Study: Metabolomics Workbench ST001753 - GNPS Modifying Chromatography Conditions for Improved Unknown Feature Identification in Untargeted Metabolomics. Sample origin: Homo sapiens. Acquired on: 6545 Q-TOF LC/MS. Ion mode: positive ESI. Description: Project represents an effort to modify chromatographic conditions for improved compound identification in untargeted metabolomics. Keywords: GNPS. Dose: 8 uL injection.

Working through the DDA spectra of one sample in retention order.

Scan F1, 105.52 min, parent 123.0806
43.0173|9% [C2H3O+ loss of C6H8] 43.0540|13% [C3H7+ loss of C5H4O] 55.0173|6% [C3H3O+ loss of C5H8]
55.0547|6% [C4H7+ loss of C4H4O] 57.0707|9% [C4H9+ loss of C4H2O] 67.0313|5%
79.0559|8% 81.0701|28% [C6H9+ loss of C2H2O] 91.0561|6%
95.0448|5% 95.0582|11% 95.0864|20% [C7H11+ loss of CO]
107.0594|17% 123.0809|100% [C8H11O+ (precursor)]
What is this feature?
The ion is C8H11O+. Estimated probability 0.97.
Possible structures for C8H10O [M+H]+ (probability): 1-methylbicyclo[3.2.0]hept-2-en-6-one, CC12C=CCC1C(=O)C2 0.16 | 4-methylbicyclo[3.2.0]hept-3-en-6-one, CC1=CCC2CC(=O)C12 0.08 | 1-methyl-3-oxatricyclo[3.2.1.02,4]oct-2(4)-ene, CC12CCC(C1)C1=C2O1 0.07 | not listed 0.69

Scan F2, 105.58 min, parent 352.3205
43.0190|24% 55.0537|35% [C4H7+] 67.0552|100% [C5H7+]
72.0882|32% 81.0703|88% [C6H9+] 83.0851|61% [C6H11+]
95.0865|43% 109.1024|26% 115.0728|38%
123.1172|21% [C9H15+] 135.1153|49% 149.1301|30%
307.2981|22% [C21H39O+ loss of CH3NO] 335.2940|90% [C22H39O2+ loss of NH3]
What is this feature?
The ion is C22H42NO2+. Estimated probability 0.97.

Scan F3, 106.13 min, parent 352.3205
57.0703|100% [C4H9+] 81.0695|53% [C6H9+] 83.0853|25% [C6H11+]
95.0855|88% [C7H11+] 109.1010|95% [C8H13+] 123.1167|34% [C9H15+]
139.0734|21% 151.1109|18% [C10H15O+] 172.1410|19%
177.1634|39% [C13H21+] 221.1803|21% 291.1591|26%
307.2622|18% [C20H35O2+ loss of C2H7N] 334.2334|17%
Best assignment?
The ion is C22H42NO2+. Estimated probability 0.97.

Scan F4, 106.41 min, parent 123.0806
43.0184|32% [C2H3O+ loss of C6H8] 53.0387|23% [C4H5+ loss of C4H6O] 55.0544|31% [C4H7+ loss of C4H4O]
67.0545|64% [C5H7+ loss of C3H4O] 79.0545|52% [C6H7+ loss of C2H4O] 81.0695|51% [C6H9+ loss of C2H2O]
93.0685|25% 95.0445|6% 95.0586|13%
95.0836|5% 96.0657|16% 105.0671|7%
121.0605|11% 123.0806|100% [C8H11O+ (precursor)]
What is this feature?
The ion is C8H11O+. Estimated probability 1.00.

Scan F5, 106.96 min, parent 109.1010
41.0386|51% [C3H5+ loss of C5H8] 53.0381|29% [C4H5+ loss of C4H8] 55.0545|48% [C4H7+ loss of C4H6]
65.0373|33% 67.0538|100% [C5H7+ loss of C3H6] 69.0683|6%
79.0537|28% [C6H7+ loss of C2H6] 80.0480|9% 81.0520|35%
81.0714|9% 91.0537|39% 92.0511|38%
93.0578|11%
What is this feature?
The ion is C8H13+. May be an in-source fragment. Estimated probability 0.93.

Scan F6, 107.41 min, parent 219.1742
43.0180|14% [C2H3O+] 43.0547|18% [C3H7+] 57.0704|100% [C4H9+]
73.0641|6% [C4H9O+] 88.0747|13% 119.0860|11% [C9H11+]
163.1135|8% 203.1410|36% 219.1746|6% [C15H23O+ (precursor)]
What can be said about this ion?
Ion C15H23O+, likely [M+H]+ of C15H22O; structure open. Estimated probability 0.94.
Possible structures for C15H22O [M+H]+ (probability): 3,5-Di-tert-butylbenzaldehyde, CC(C)(C)c1cc(C=O)cc(C(C)(C)C)c1 0.13 | not listed 0.87

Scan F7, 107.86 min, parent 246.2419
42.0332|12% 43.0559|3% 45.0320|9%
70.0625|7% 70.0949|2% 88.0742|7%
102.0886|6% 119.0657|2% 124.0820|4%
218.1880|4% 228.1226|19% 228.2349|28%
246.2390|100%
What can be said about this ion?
Not annotated.

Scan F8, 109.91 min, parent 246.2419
43.0547|39% [C3H7+] 44.0166|10% 70.0652|10%
88.0758|91% 106.0856|40% 124.0040|4%
124.0870|15% 155.0822|3% 228.2286|27%
246.2407|100% [C14H32NO2+ (precursor)]
What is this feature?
The ion is C14H32NO2+. Estimated probability 1.00.

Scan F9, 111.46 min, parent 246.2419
43.0541|10% [C3H7+] 44.0132|23% [CH2NO+] 57.0699|47% [C4H9+]
62.0606|10% [C2H8NO+] 67.0523|19% 88.0746|52% [C4H10NO+]
103.0943|14% 106.0837|27% 121.1015|11% [C9H13+]
124.0847|23% 148.1088|10% 165.1105|18%
228.2330|29% [C14H30NO+ loss of H2O] 246.2419|100% [C14H32NO2+ (precursor)]
What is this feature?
Ion C14H32NO2+, likely [M+H]+ of C14H31NO2; structure open. Estimated probability 0.94.
Possible structures (probability): 2-[decyl(2-hydroxyethyl)amino]ethanol, CCCCCCCCCCN(CCO)CCO as [M+H]+ 0.34 | Myristic acid, CCCCCCCCCCCCCC(=O)O as [M+NH4]+ 0.23 | not listed 0.43

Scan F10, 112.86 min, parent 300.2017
45.0337|100% [C2H5O+] 89.0589|95% [C4H9O2+ (piece *CCOCCO)] 133.0838|21%
177.1166|6% 210.1874|12% 227.2114|4%
239.1432|6% 283.1691|3%
Which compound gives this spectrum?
Hexaethylene glycol, OCCOCCOCCOCCOCCOCCO; C12H26O7, [M+NH4]+. No standard was run. Estimated probability 0.91.
Possible structures for C12H26O7 [M+NH4]+ (probability): Hexaethylene glycol, OCCOCCOCCOCCOCCOCCO 0.91 | not listed 0.09

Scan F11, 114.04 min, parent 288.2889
43.0554|4% 45.0446|19% 71.0867|6%
85.1001|7% [C6H13+] 88.0744|13% 106.0865|100%
116.0708|11% 244.2623|7% [C15H34NO+ loss of C2H4O] 270.2674|7%
288.2878|100% [C17H38NO2+ (precursor)]
What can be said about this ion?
The ion is C17H38NO2+. Estimated probability 1.00.

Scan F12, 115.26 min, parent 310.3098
43.0541|58% [C3H7+] 45.0338|30% [C2H5O+] 55.0536|32% [C4H7+]
67.0531|61% 69.0705|43% [C5H9+] 81.0700|79% [C6H9+]
83.0854|61% [C6H11+] 95.0833|64% 97.1014|100% [C7H13+]
99.1160|33% [C7H15+] 107.0845|41% [C8H11+] 133.0826|25%
170.1867|27% 207.0728|52%
Identity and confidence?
The ion is C20H40NO+. Estimated probability 0.99.
